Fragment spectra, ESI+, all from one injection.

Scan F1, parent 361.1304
# above 33% of base peak
343.1200 [C19H19O6+] / 315.1269 / 164.0711 / 301.1152 / 343.1591 / 344.1556 / 211.1138 [C15H15O+] / 255.1002 / 102.0557 / 123.0811 / 269.1194 [C17H17O3+] / 93.0708 [C7H9+] / 315.1645 / 107.0862 [C8H11+] / 173.0965 [C12H13O+] / 83.0500 [C5H7O+] / 119.0863 [C9H11+] / 227.1077 [C15H15O2+]
Assignment: Composition C19H21O7+; not identified further. Estimated probability 0.93. Observed at 4.8 min.

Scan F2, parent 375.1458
# above 33% of base peak
375.1506 / 329.1406 [C19H21O5+] / 311.1290 [C19H19O4+] / 269.1190 [C17H17O3+] / 357.1366 [C20H21O6+] / 135.0813 / 215.1064 / 93.0709 [C7H9+] / 241.1234 [C16H17O2+] / 109.0657 [C7H9O+] / 173.0975 [C12H13O+] / 283.1348 [C18H19O3+] / 357.1770 / 225.1282 [C16H17O+]
# 8-33%
83.0502 [C5H7O+] / 185.0973 [C13H13O+] / 213.0921 [C14H13O2+] / 297.1152 [C18H17O4+]
Assignment: C20H23O7+; most likely C20H22O7 as [M+H]+. No structure assigned. Estimated probability 0.92. Observed at 5.2 min.
Chance of each structure for C20H22O7 [M+H]+: CC1CC23OC2(C1=O)C1C(C2(C)OC23)C23OC2(CCC12CO2)OC(=O)C3C 0.19; Saudin, CC1C(=O)OC23CCC4(C)C(=O)OCC45OC(c4ccoc4)(CC1C25C)O3 0.05; 5alpha-Hydroxytriptonide, CC(C)C12OC1C1OC13C1(OC1CC1(O)C4=C(CCC13C)C(=O)OC4)C2=O 0.04; CC(C=O)C12OC1C1OC13C1(C)CCC4=C(COC4=O)C1CC1OC13C2O 0.03; something else 0.69

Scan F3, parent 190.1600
# above 33% of base peak
190.1598 [C13H20N+ (precursor)] / 133.1019
# 8-33%
147.1174 [C11H15+] / 135.0811 / 173.1333 [C13H17+] / 105.0708 [C8H9+] / 145.1019 [C11H13+]
# below 8%
119.0863 [C9H11+] / 149.1332 [C11H17+] / 85.0659 / 131.0862 [C10H11+] / 107.0865 [C8H11+] / 91.0552 [C7H7+] / 149.0968 / 163.1123 / 121.0657 / 163.0758 / 117.0706 [C9H9+]
Assignment: Composition C13H20N+; not identified further. Estimated probability 0.97. Observed at 5.1 min.

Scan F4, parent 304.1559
# above 33% of base peak
182.1185 [C10H16NO2+] / 304.1561 [C17H22NO4+ (precursor)]
# 8-33%
82.0662 [C5H8N+] / 105.0344 [C7H5O+] / 183.1219
# below 8%
150.0921 [C9H12NO+] / 108.0816
Assignment: Composition C17H22NO4+; not identified further. Likely class: Benzene and substituted derivatives. Estimated probability 1.00. Observed at 5.1 min.

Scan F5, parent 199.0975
# above 33% of base peak
135.0811 / 163.0760 [C10H11O2+] / 93.0709 [C7H9+] / 199.0969 [C10H15O4+ (precursor)] / 153.0916 [C9H13O2+]
# 8-33%
117.0707 [C9H9+] / 181.0868 [C10H13O3+] / 91.0552 [C7H7+] / 121.0655 [C8H9O+] / 107.0864 [C8H11+] / 79.0553 [C6H7+] / 107.0500 [C7H7O+] / 166.0871 / 139.0760 / 85.0294 / 145.0654 [C10H9O+]
# below 8%
138.0917 / 136.0846
Assignment: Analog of Alyxialactone (CC1C(O)CC2C(CO)C(=O)OCC12); mass difference -2.0157, -H2. That gives C10H14O4 ([M+H]+). The formula is firmer than the structure. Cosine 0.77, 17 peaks. Observed at 5.2 min.

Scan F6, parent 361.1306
# above 33% of base peak
361.1343 [C19H21O7+ (precursor)] / 315.1252 [C18H19O5+] / 343.1612 / 315.1620 / 343.1196 [C19H19O6+] / 297.1495 / 157.1016 [C12H13+] / 241.1226 [C16H17O2+] / 227.1066 [C15H15O2+] / 297.1190 / 301.1115 / 93.0710 [C7H9+] / 107.0865 [C8H11+] / 183.1181 [C14H15+] / 211.1121 [C15H15O+] / 119.0864 [C9H11+] / 81.0712 [C6H9+] / 105.0707 [C8H9+]
Assignment: Composition C19H21O7+; not identified further. Estimated probability 0.97. Observed at 5.2 min.

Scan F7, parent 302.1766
# above 33% of base peak
135.0811 / 302.1765 [C18H24NO3+ (precursor)]
# 8-33%
74.0612 [C3H8NO+] / 286.0479 / 267.1410 [C18H19O2+] / 287.0511 / 56.0507 [C3H6N+] / 107.0500 [C7H7O+]
# below 8%
215.1075 [C14H15O2+] / 257.1506 / 257.1171 / 243.1017 [C15H15O3+] / 241.1234 [C16H17O2+] / 229.1215 / 243.1379 [C16H19O2+] / 157.1014 [C12H13+] / 107.0868 [C8H11+] / 229.1836
Assignment: Composition C18H24NO3+; not identified further. Estimated probability 0.98. Observed at 5.7 min.

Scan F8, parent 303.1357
# above 33% of base peak
257.1298 [C15H17N2O2+] / 285.1240 [C16H17N2O3+]
# 8-33%
303.1324 [C16H19N2O4+ (precursor)] / 229.1363 / 258.1338 / 243.1133 [C14H15N2O2+]
# below 8%
247.0975 [C14H15O4+] / 182.1190 [C10H16NO2+] / 257.1538 / 285.1517 / 243.1393 / 157.1016 [C12H13+] / 215.1053 / 83.0503 [C5H7O+] / 135.0807 / 286.1262 / 69.0709 [C5H9+] / 107.0863 [C8H11+]
Assignment: C16H19N2O4+; most likely C16H18N2O4 as [M+H]+. No structure assigned. Estimated probability 0.92. Observed at 5.9 min.
Chance of each structure for C16H18N2O4 [M+H]+: C=CC1=C(C)C(=CC2=C(C)C(CCC(=O)O)C(=O)N2)NC1=O 0.10; C=CC1=C(C)C(=O)NC1=CC1=C(C)C(CCC(=O)O)C(=O)N1 0.05; something else 0.85

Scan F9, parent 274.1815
# above 33% of base peak
274.1814 [C17H24NO2+ (precursor)]
# below 8%
229.1239 [C15H17O2+] / 86.0974 [C5H12N+] / 215.1056 / 157.1017 [C12H13+] / 257.0914 / 173.0964 [C12H13O+] / 131.0863 [C10H11+] / 257.1306 / 169.0867 / 201.0909 / 242.1759 / 101.0606 [C5H9O2+] / 109.0659 [C7H9O+] / 81.0709 [C6H9+] / 231.1159 / 145.1021 [C11H13+] / 185.0968 [C13H13O+]
Assignment: Composition C17H24NO2+; not identified further. Estimated probability 0.99. Observed at 4.5 min.

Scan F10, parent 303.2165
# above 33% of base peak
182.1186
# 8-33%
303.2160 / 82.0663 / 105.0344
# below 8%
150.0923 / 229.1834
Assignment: No confident match or formula. Observed at 5.3 min.

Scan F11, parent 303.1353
# above 33% of base peak
303.1346 [C16H19N2O4+ (precursor)] / 114.0923 [C6H12NO+]
# 8-33%
271.1093 [C15H15N2O3+] / 286.1097 [C16H16NO4+] / 257.1209 / 258.1135 [C15H16NO3+]
# below 8%
285.1213 / 190.1236 [C12H16NO+] / 215.1061 / 157.1022 [C12H13+] / 200.1294 / 286.1671 / 230.1194 [C14H16NO2+] / 173.0967 [C12H13O+] / 243.1046 / 275.1413 [C15H19N2O3+] / 187.1129 [C13H15O+] / 211.1126 [C15H15O+]
Assignment: Tentative composition C16H19N2O4+. Estimated probability 0.72. Observed at 4.6 min.

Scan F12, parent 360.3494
# above 33% of base peak
324.3275 [C21H42NO+] / 360.3476 [C21H46NO3+ (precursor)] / 342.3378 [C21H44NO2+] / 95.0866 [C7H11+]
# 8-33%
81.0711 [C6H9+] / 245.1783 / 109.1020 [C8H13+] / 69.0711 [C5H9+] / 315.1623 / 107.0865 [C8H11+] / 343.1569 / 83.0867 [C6H11+] / 93.0709 [C7H9+] / 114.1286 [C7H16N+] / 297.1501 / 315.1259 / 135.0810 / 121.1018
Assignment: C21H46NO3+; most likely C21H45NO3 as [M+H]+. No structure assigned. Estimated probability 0.85. Observed at 5.9 min.

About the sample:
Source given for the study: environmental samples
Preparation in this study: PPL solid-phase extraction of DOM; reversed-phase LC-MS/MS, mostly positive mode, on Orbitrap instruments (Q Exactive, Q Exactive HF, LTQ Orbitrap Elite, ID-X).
Extract: PPL solid-phase extraction
Method: laboratory 12
Material: algae extract 45% in marine DOM
Title: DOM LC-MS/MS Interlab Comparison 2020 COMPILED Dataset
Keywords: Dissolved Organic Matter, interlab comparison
